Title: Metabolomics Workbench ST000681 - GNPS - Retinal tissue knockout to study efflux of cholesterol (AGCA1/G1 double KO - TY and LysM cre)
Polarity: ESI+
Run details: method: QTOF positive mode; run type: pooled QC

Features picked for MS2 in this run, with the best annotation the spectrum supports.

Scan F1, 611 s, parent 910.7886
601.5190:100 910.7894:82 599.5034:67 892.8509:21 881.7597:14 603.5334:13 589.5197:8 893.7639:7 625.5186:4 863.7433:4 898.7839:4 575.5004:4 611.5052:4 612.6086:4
Level 3: TG 55:6 | C58H100O6 | [M+NH4]+.
Peak assignments: 910.7894: C58H104NO6+ (precursor); 893.7639: C58H101O6+ loss of NH3; 881.7597: C57H101O6+ loss of CH3N; 625.5186: C41H69O4+; 603.5334: C39H71O4+; 601.5190: C39H69O4+; 599.5034: C39H67O4+; 589.5197: C38H69O4+

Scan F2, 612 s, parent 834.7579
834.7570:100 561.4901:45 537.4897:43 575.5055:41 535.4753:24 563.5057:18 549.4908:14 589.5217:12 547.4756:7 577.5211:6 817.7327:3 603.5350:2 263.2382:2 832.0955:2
Level 3: TG 49:2 | C52H96O6 | [M+NH4]+.
Peak assignments: 834.7570: C52H100NO6+ (precursor); 817.7327: C52H97O6+ loss of NH3; 603.5350: C39H71O4+; 589.5217: C38H69O4+; 577.5211: C37H69O4+; 575.5055: C37H67O4+; 563.5057: C36H67O4+; 561.4901: C36H65O4+; 549.4908: C35H65O4+; 537.4897: C34H65O4+; 263.2382: C18H31O+

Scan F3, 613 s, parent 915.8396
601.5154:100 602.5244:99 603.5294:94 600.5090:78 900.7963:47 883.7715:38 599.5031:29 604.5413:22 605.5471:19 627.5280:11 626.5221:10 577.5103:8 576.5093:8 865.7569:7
Ion C59H111O6+, likely [M+H]+ of C59H110O6; structure open.
Peak assignments: 605.5471: C39H73O4+; 604.5413: C39H72O4+•; 603.5294: C39H71O4+; 602.5244: C39H70O4+•; 601.5154: C39H69O4+; 600.5090: C39H68O4+•

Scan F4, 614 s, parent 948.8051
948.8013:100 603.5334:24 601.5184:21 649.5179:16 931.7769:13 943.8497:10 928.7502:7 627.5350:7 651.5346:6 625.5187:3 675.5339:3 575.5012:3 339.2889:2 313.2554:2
[M+NH4]+ of TG 58:8, C61H102O6 (rule-based lipid annotation).
Peak assignments: 948.8013: C61H106NO6+ (precursor); 931.7769: C61H103O6+ loss of NH3; 675.5339: C45H71O4+; 651.5346: C43H71O4+; 649.5179: C43H69O4+; 627.5350: C41H71O4+; 625.5187: C41H69O4+; 603.5334: C39H71O4+; 601.5184: C39H69O4+; 575.5012: C37H67O4+; 339.2889: C21H39O3+

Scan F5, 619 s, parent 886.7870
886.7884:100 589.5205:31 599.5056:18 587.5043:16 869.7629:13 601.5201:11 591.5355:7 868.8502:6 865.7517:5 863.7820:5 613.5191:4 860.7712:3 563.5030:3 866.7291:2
triacylglycerol; TG 53:4; C56H100O6; [M+NH4]+.
Peak assignments: 886.7884: C56H104NO6+ (precursor); 869.7629: C56H101O6+ loss of NH3; 860.7712: C54H102NO6+ loss of C2H2; 613.5191: C40H69O4+; 601.5201: C39H69O4+; 599.5056: C39H67O4+; 591.5355: C38H71O4+; 589.5205: C38H69O4+; 587.5043: C38H67O4+; 563.5030: C36H67O4+

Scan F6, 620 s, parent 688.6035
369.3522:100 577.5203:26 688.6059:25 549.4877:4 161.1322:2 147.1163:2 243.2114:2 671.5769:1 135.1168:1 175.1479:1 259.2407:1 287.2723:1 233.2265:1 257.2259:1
Ion formula C47H78NO2+; adduct and structure open.
Peak assignments: 688.6059: C47H78NO2+ (precursor); 577.5203: C40H67NO+•; 369.3522: C27H45+

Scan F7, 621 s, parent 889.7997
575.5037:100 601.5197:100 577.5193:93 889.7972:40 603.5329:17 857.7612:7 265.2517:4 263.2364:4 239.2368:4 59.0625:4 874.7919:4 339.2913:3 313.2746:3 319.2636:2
Ion formula C55H105N2O6+; adduct and structure open. This ion alone may not settle the call.
Peak assignments: 889.7972: C55H105N2O6+ (precursor); 601.5197: C39H69O4+; 577.5193: C37H69O4+; 575.5037: C37H67O4+; 265.2517: C18H33O+; 263.2364: C18H31O+

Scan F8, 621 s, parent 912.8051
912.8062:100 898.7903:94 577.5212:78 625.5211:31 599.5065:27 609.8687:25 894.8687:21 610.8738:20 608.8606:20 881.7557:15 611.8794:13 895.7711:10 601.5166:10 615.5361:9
Ion formula C58H106NO6+; adduct and structure open. Class: Glycerolipids.
Peak assignments: 912.8062: C58H106NO6+ (precursor); 898.7903: C57H104NO6+ loss of CH2; 895.7711: C58H103O6+ loss of NH3; 881.7557: C57H101O6+ loss of CH5N; 625.5211: C41H69O4+; 615.5361: C40H71O4+; 601.5166: C39H69O4+; 599.5065: C39H67O4+

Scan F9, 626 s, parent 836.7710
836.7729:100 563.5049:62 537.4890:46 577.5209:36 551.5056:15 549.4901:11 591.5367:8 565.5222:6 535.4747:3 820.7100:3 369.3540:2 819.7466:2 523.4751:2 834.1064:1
Lipid: TG 49:1 (C52H98O6, [M+NH4]+).
Peak assignments: 836.7729: C52H102NO6+ (precursor); 591.5367: C38H71O4+; 577.5209: C37H69O4+; 565.5222: C36H69O4+; 563.5049: C36H67O4+; 551.5056: C35H67O4+; 549.4901: C35H65O4+; 537.4890: C34H65O4+; 535.4747: C34H63O4+

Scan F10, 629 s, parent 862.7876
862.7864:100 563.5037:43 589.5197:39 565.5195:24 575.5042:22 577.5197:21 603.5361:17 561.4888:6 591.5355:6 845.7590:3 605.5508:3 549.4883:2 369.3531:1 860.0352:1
Level 3: TG 51:2 | C54H100O6 | [M+NH4]+.
Peak assignments: 862.7864: C54H104NO6+ (precursor); 845.7590: C54H101O6+ loss of NH3; 605.5508: C39H73O4+; 603.5361: C39H71O4+; 591.5355: C38H71O4+; 589.5197: C38H69O4+; 577.5197: C37H69O4+; 575.5042: C37H67O4+; 565.5195: C36H69O4+; 563.5037: C36H67O4+; 561.4888: C36H65O4+; 549.4883: C35H65O4+

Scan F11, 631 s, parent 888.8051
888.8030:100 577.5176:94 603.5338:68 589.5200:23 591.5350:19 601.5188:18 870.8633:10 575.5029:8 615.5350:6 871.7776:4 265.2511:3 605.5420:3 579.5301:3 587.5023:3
triacylglycerol; TG 53:3; C56H102O6; [M+NH4]+.
Peak assignments: 888.8030: C56H106NO6+ (precursor); 615.5350: C40H71O4+; 603.5338: C39H71O4+; 601.5188: C39H69O4+; 591.5350: C38H71O4+; 589.5200: C38H69O4+; 577.5176: C37H69O4+; 575.5029: C37H67O4+

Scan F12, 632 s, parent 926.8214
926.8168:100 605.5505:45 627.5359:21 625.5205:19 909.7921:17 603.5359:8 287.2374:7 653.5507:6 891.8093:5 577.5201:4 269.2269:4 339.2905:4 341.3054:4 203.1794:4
Level 3: TG 56:5 | C59H104O6 | [M+NH4]+.
Peak assignments: 926.8168: C59H108NO6+ (precursor); 909.7921: C59H105O6+ loss of NH3; 653.5507: C43H73O4+; 627.5359: C41H71O4+; 625.5205: C41H69O4+; 605.5505: C39H73O4+; 603.5359: C39H71O4+; 577.5201: C37H69O4+; 341.3054: C21H41O3+; 339.2905: C21H39O3+; 287.2374: C20H31O+; 269.2269: C20H29+; 203.1794: C15H23+
